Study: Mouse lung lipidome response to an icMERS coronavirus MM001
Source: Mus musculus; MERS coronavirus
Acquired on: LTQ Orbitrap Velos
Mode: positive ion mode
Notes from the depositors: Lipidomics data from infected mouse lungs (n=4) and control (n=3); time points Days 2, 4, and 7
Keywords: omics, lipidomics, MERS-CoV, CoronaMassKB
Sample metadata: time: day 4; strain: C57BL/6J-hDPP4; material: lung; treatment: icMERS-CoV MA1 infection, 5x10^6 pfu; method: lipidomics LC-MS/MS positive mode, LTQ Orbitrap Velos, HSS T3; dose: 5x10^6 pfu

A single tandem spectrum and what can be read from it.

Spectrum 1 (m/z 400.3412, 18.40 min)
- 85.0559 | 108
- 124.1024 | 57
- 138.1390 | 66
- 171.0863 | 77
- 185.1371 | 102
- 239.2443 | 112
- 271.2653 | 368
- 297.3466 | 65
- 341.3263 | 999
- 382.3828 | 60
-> Composition C23H46NO4+; not identified further. Confidence 0.98.
